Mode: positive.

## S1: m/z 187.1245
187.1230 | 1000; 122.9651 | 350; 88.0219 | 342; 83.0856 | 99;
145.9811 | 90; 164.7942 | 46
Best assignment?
Unassigned. RT = 7.8 min

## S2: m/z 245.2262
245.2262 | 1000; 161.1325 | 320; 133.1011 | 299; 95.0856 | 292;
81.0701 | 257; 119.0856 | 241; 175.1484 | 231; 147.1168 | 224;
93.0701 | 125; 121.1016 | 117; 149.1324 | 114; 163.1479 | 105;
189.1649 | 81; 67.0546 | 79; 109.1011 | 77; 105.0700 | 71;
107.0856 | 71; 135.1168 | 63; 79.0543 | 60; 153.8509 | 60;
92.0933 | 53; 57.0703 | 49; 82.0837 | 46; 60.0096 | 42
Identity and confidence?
Composition C18H29+; not identified further. RT = 7.8 min.
Peak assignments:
- m/z 57.0703 C4H9+
- m/z 67.0546 C5H7+
- m/z 79.0543 C6H7+
- m/z 81.0701 C6H9+
- m/z 93.0701 C7H9+
- m/z 95.0856 C7H11+
- m/z 105.0700 C8H9+
- m/z 107.0856 C8H11+
- m/z 109.1011 C8H13+
- m/z 119.0856 C9H11+
- m/z 121.1016 C9H13+
- m/z 133.1011 C10H13+
- m/z 135.1168 C10H15+
- m/z 147.1168 C11H15+
- m/z 149.1324 C11H17+
- m/z 161.1325 C12H17+
- m/z 163.1479 C12H19+
- m/z 175.1484 C13H19+
- m/z 245.2262 C18H29+ precursor

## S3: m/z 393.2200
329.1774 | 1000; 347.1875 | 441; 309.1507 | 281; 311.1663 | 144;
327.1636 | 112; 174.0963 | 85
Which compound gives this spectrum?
Unknown. RT = 8.2 min

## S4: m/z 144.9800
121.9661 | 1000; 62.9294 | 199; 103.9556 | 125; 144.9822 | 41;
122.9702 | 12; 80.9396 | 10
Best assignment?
Unknown. RT = 8.4 min

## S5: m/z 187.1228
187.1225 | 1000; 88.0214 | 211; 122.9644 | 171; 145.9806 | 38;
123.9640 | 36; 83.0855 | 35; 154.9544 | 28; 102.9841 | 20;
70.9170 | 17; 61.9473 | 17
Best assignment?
No confident match or formula. RT = 8.7 min

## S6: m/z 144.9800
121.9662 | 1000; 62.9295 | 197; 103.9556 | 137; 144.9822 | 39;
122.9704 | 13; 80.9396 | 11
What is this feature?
No confident match or formula. RT = 9.1 min

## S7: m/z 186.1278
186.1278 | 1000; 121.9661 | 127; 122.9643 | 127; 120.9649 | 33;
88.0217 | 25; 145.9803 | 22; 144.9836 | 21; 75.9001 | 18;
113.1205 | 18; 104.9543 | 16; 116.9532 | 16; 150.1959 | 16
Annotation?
Unknown. RT = 9.1 min

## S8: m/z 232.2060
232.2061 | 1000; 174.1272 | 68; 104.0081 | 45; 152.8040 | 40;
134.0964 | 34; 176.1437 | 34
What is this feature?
Composition C16H26N+; not identified further. RT = 9.2 min.
Possible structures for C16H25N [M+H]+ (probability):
- 5% N-[2,6-di(propan-2-yl)phenyl]-2-methylpropan-1-imine, CC(C)C=Nc1c(C(C)C)cccc1C(C)C
- 4% 2,2,4,7-tetramethyl-1-propyl-3,4-dihydroquinoline, CCCN1c2cc(C)ccc2C(C)CC1(C)C
- 4% 2,2,4,7-tetramethyl-1-propan-2-yl-3,4-dihydroquinoline, Cc1ccc2c(c1)N(C(C)C)C(C)(C)CC2C
- 87% none of these
Peak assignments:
- m/z 134.0964 C9H12N+
- m/z 174.1272 C12H16N+
- m/z 176.1437 C12H18N+
- m/z 232.2061 C16H26N+ precursor

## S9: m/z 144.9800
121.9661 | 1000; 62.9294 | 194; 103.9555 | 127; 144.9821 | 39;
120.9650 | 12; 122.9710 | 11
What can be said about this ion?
Unassigned. RT = 9.3 min

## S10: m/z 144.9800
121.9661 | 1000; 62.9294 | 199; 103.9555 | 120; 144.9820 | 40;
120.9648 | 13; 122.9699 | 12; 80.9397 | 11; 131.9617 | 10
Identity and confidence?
Unassigned. RT = 9.5 min

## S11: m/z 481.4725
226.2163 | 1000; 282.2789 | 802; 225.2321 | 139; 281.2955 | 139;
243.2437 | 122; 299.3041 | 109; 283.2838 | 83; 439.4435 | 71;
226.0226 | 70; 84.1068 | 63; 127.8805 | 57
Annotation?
C30H61N2O2+; most likely C30H60N2O2 as [M+H]+. No structure assigned. RT = 9.7 min.
Possible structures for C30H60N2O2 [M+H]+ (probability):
- 18% CCCCCCCCCCCCCCCC(=O)NCCNC(=O)CCCCCCCCCCC (in silico)
- 82% none of these
Peak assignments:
- m/z 225.2321 C14H29N2+
- m/z 226.2163 C14H28NO+
- m/z 243.2437 C14H31N2O+
- m/z 281.2955 C18H37N2+
- m/z 282.2789 C18H36NO+

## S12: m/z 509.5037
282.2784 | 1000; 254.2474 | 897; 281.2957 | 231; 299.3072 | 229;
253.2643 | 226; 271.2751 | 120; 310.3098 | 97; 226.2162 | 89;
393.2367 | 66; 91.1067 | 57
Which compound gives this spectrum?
C32H65N2O2+; most likely C32H64N2O2 as [M+H]+. No structure assigned. Likely class: Fatty Acyls. RT = 10.3 min.
Possible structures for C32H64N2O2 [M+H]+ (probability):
- 50% N-[2-(tetradecanoylamino)ethyl]hexadecanamide, CCCCCCCCCCCCCCCC(=O)NCCNC(=O)CCCCCCCCCCCCC
- 50% none of these
Peak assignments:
- m/z 226.2162 C14H28NO+
- m/z 253.2643 C16H33N2+
- m/z 254.2474 C16H32NO+
- m/z 271.2751 C16H35N2O+
- m/z 281.2957 C18H37N2+
- m/z 282.2784 C18H36NO+
- m/z 310.3098 C20H40NO+

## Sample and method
Organism: Rattus
MS platform: Q Exactive
Preparation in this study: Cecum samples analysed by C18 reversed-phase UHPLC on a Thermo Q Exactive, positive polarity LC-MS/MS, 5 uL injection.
Material: cecum
Method: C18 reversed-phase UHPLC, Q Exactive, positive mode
Data set: SEED - Rat Cecum
